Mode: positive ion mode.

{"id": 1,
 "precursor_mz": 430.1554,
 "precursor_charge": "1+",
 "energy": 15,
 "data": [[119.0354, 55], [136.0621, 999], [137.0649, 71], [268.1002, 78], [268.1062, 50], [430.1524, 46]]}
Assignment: Likely formula C16H23N5O9 ([M+H]+, ion C16H24N5O9+). Class: Purine nucleosides. Confidence 0.97. Eluted at 8.4 min.
Ranked candidates for C16H23N5O9 [M+H]+: 0.22 Nc1ncnc2c1ncn2C1OC(CO)C(OC2OC(CO)C(O)C(O)C2O)C1O | 0.13 Nc1ncnc2c1ncn2C1OC(COC2OC(CO)C(O)C(O)C2O)C(O)C1O (in silico) | 0.65 something else
Assigned peaks: 136.0621: C5H6N5+ | 119.0354: C5H3N4+

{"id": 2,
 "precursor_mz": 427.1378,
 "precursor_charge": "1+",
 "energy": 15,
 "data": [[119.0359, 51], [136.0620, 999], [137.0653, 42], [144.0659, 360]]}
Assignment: Likely formula C16H22N6O6S ([M+H]+, ion C16H23N6O6S+). Class: 5'-deoxyribonucleosides. Confidence 0.98. Eluted at 8.7 min.
Ranked candidates for C16H22N6O6S [M+H]+: 0.21 CC(=O)NC(CCSCC1OC(n2cnc3c(N)ncnc32)C(O)C1O)C(=O)O (in silico) | 0.79 something else
Assigned peaks: 144.0659: C6H10NO3+ | 136.0620: C5H6N5+ | 119.0359: C5H3N4+

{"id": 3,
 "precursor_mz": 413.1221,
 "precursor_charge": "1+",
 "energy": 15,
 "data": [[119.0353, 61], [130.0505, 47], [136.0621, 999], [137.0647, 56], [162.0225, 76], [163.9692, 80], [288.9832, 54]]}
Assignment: Likely formula C15H20N6O6S ([M+H]+, ion C15H21N6O6S+). Class: 5'-deoxyribonucleosides. Confidence 0.98. Eluted at 8.7 min.
Ranked candidates for C15H20N6O6S [M+H]+: 0.22 CC(=O)NC(CSCC1OC(n2cnc3c(N)ncnc32)C(O)C1O)C(=O)O (in silico) | 0.78 something else
Assigned peaks: 162.0225: C5H8NO3S+ | 136.0621: C5H6N5+ | 130.0505: C5H8NO3+ | 119.0353: C5H3N4+

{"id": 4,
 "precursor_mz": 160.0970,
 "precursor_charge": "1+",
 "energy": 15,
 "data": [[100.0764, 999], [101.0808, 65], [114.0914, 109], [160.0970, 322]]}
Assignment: Likely formula C7H13NO3 ([M+H]+, ion C7H14NO3+). Confidence 0.97. Eluted at 9.2 min.
Assigned peaks: 160.0970: C7H14NO3+ (precursor) | 114.0914: C6H12NO+ | 100.0764: C5H10NO+

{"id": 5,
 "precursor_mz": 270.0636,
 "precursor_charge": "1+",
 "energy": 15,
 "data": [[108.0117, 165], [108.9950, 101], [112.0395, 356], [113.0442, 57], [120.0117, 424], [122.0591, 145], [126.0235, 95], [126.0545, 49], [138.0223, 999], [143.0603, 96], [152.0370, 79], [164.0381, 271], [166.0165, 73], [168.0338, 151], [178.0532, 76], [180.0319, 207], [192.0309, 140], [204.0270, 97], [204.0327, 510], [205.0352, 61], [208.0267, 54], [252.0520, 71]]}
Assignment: The ion is C8H16NO7S+. Confidence 0.97. Eluted at 9.6 min.
Ranked candidates for C8H17NO8S [M+H-H2O]+: 0.35 O=C(CNCCS(=O)(=O)O)C(O)C(O)C(O)CO | 0.65 something else
Assigned peaks: 204.0327: C7H10NO4S+ | 178.0532: C6H12NO3S+ | 168.0338: C4H10NO4S+ | 166.0165: C4H8NO4S+ | 164.0381: C5H10NO3S+ | 152.0370: C4H10NO3S+ | 138.0223: C3H8NO3S+ | 126.0545: C6H8NO2+ | 120.0117: C3H6NO2S+ | 112.0395: C5H6NO2+ | 108.9950: C2H5O3S+ | 108.0117: C2H6NO2S+

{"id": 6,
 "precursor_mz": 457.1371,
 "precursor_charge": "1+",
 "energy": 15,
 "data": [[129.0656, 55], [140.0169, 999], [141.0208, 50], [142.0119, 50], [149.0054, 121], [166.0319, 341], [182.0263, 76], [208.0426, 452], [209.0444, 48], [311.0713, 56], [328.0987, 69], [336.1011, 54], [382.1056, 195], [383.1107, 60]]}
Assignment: Likely formula C18H24N4O8S ([M+H]+, ion C18H25N4O8S+). Class: Carboxylic acids and derivatives. Confidence 1.00. Eluted at 10.3 min.
Ranked candidates for C18H24N4O8S [M+H]+: 0.52 acetaminophen glutathione conjugate, CC(=O)Nc1ccc(O)c(SCC(NC(=O)CCC(N)C(=O)O)C(=O)NCC(=O)O)c1 | 0.48 something else
Assigned peaks: 336.1011: C15H18N3O4S+ | 311.0713: C13H15N2O5S+ | 208.0426: C10H10NO2S+ | 166.0319: C8H8NOS+ | 149.0054: C8H5OS+ | 140.0169: C6H6NOS+ | 129.0656: C5H9N2O2+

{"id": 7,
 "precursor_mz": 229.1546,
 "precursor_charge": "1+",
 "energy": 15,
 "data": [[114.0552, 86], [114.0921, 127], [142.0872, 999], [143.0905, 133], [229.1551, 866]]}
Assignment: The ion is C11H21N2O3+. Confidence 0.99. Eluted at 10.4 min.
Ranked candidates: 0.42 Tmap, CC(C(=O)N1CCCC1C(=O)[O-])[N+](C)(C)C as [M]+ | 0.03 C[N+](C)(C)CCC(=O)N1CCCC1C(=O)O as [M]+ (in silico) | 0.55 something else
Assigned peaks: 229.1551: C11H21N2O3+ (precursor) | 142.0872: C7H12NO2+ | 114.0921: C6H12NO+ | 114.0552: C5H8NO2+

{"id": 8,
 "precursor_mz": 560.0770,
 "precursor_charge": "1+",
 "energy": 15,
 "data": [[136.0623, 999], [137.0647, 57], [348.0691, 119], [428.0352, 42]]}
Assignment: [M+H]+ of C15H23N5O14P2: Adenosine 5'-diphosphoribose, Nc1ncnc2c1ncn2C1OC(COP(=O)(O)OP(=O)(O)OCC(O)C(O)C(O)C=O)C(O)C1O, or an isomer much like it. Class: Purine nucleotides. Confidence 0.99. Eluted at 10.9 min.
Ranked candidates for C15H23N5O14P2 [M+H]+: 0.13 Adenosine 5'-diphosphoribose, Nc1ncnc2c1ncn2C1OC(COP(=O)(O)OP(=O)(O)OCC2OC(O)C(O)C2O)C(O)C1O | 0.87 something else
Assigned peaks: 136.0623: C5H6N5+

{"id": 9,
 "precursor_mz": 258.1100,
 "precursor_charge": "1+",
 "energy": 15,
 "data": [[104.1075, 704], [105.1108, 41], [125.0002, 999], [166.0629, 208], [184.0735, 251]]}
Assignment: The ion is C8H21NO6P+. Class: Glycerophospholipids. Confidence 1.00. Eluted at 10.9 min.
Assigned peaks: 184.0735: C5H15NO4P+ | 166.0629: C5H13NO3P+ | 125.0002: C2H6O4P+ | 104.1075: C5H14NO+

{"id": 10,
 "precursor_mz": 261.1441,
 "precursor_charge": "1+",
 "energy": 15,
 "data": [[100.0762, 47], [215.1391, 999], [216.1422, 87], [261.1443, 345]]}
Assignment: Likely formula C11H20N2O5 ([M+H]+, ion C11H21N2O5+). Class: Carboxylic acids and derivatives. Confidence 0.76. Eluted at 11.2 min.
Assigned peaks: 261.1443: C11H21N2O5+ (precursor) | 215.1391: C10H19N2O3+ | 100.0762: C5H10NO+

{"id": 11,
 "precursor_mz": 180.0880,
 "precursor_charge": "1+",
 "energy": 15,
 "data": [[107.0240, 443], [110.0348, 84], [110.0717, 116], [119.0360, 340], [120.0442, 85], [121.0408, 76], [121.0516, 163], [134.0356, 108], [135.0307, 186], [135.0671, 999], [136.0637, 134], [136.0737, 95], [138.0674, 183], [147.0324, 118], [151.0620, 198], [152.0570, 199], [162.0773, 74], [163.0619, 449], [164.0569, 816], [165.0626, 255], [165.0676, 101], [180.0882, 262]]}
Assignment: Likely formula C7H9N5O ([M+H]+, ion C7H10N5O+). Confidence 0.86. Eluted at 11.3 min.
Assigned peaks: 180.0882: C7H10N5O+ (precursor) | 164.0569: C6H6N5O+ | 163.0619: C7H7N4O+ | 162.0773: C7H8N5+ | 152.0570: C5H6N5O+ | 151.0620: C6H7N4O+ | 138.0674: C6H8N3O+ | 135.0671: C6H7N4+ | 135.0307: C5H3N4O+ | 134.0356: C6H4N3O+ | 121.0516: C5H5N4+ | 121.0408: C6H5N2O+ | 119.0360: C5H3N4+ | 110.0717: C5H8N3+ | 110.0348: C4H4N3O+ | 107.0240: C5H3N2O+

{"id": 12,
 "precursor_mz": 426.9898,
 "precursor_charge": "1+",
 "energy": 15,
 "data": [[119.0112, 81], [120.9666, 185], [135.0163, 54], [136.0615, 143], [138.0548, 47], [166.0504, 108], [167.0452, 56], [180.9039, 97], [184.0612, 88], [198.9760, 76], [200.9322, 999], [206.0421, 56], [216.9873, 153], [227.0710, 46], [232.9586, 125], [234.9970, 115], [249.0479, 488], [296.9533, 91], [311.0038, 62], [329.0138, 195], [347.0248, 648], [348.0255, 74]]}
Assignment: [M+Na]+ of C9H14N2O12P2. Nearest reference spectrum Uridine 5'-diphosphate, O=c1nc(O)ccn1C1OC(COP(=O)(O)OP(=O)(O)O)C(O)C1O; the fit is partial, so an isomer is as likely. Class: Pyrimidine nucleotides. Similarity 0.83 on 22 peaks. Eluted at 11.4 min.
Assigned peaks: 347.0248: C9H13N2NaO9P+ | 329.0138: C9H11N2NaO8P+ | 216.9873: C5H7NaO6P+ | 198.9760: C2H4N2O7P+ | 184.0612: C8H10NO4+ | 166.0504: C8H8NO3+ | 135.0163: C4H4N2NaO2+ | 119.0112: C5H4NaO2+

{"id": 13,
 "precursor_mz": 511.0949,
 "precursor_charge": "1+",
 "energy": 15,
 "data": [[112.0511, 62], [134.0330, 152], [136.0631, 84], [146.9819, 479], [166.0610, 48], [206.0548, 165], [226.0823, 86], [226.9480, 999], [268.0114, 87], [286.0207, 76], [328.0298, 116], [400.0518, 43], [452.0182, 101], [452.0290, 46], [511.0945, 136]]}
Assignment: C14H26N4O11P2, [M+Na]+: Citicoline or an isomer (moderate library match). C[N+](C)(C)CCOP(=O)(O)OP(=O)([O-])OCC1OC(n2ccc(=N)nc2O)C(O)C1O. Belongs to Pyrimidine nucleotides. Eluted at 12.0 min.
Assigned peaks: 511.0945: C14H26N4NaO11P2+ (precursor) | 226.9480: C2H6NaO7P2+ | 226.0823: C9H12N3O4+ | 146.9819: C2H5NaO4P+ | 134.0330: C4H5N3NaO+ | 112.0511: C4H6N3O+

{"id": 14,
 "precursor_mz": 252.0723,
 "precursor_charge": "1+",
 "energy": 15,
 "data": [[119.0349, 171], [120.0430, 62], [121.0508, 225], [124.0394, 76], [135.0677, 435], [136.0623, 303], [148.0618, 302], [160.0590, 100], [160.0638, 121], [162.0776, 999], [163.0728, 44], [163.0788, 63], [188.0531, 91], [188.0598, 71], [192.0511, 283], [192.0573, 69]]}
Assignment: The ion is C9H10N5O4+. Class: Carboxylic acids and derivatives. Confidence 1.00. Eluted at 12.3 min.
Assigned peaks: 192.0511: C7H6N5O2+ | 162.0776: C7H8N5+ | 148.0618: C6H6N5+ | 136.0623: C5H6N5+ | 135.0677: C6H7N4+ | 124.0394: C6H6NO2+

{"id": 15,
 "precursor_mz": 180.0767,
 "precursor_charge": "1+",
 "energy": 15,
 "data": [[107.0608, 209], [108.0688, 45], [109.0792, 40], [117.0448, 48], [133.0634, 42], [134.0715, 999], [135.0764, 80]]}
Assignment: Likely formula C8H9N3O2 ([M+H]+, ion C8H10N3O2+). Confidence 0.94. Eluted at 12.4 min.
Ranked candidates for C8H9N3O2 [M+H]+: 0.51 5,6,7,8-tetrahydropyrido[3,4-b]pyrazine-7-carboxylic acid, O=C(O)C1Cc2nccnc2CN1 | 0.49 something else
Assigned peaks: 134.0715: C7H8N3+ | 117.0448: C7H5N2+ | 107.0608: C6H7N2+

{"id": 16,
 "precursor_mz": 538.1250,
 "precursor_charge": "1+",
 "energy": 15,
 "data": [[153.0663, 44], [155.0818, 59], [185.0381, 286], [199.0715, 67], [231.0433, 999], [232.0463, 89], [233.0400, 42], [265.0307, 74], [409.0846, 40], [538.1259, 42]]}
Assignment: Likely formula C18H27N5O10S2 ([M+H]+, ion C18H28N5O10S2+). Class: Carboxylic acids and derivatives. Confidence 0.94. Eluted at 12.6 min.
Assigned peaks: 538.1259: C18H28N5O10S2+ (precursor) | 409.0846: C13H21N4O7S2+ | 199.0715: C8H11N2O4+ | 155.0818: C7H11N2O2+ | 153.0663: C7H9N2O2+

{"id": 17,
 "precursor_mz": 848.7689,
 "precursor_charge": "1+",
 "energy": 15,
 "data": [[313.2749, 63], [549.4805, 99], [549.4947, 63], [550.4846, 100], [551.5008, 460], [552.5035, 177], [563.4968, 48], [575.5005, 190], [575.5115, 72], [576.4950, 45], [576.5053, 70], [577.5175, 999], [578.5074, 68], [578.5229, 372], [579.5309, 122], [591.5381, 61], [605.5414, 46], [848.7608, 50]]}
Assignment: Level 3: TG 50:2 | C53H98O6 | [M+NH4]+. Eluted at 16.1 min.
Assigned peaks: 591.5381: C38H71O4+ | 550.4846: C34H64NO4+ | 313.2749: C19H37O3+

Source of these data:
Acquired on: Waters SYNAPT G2-S
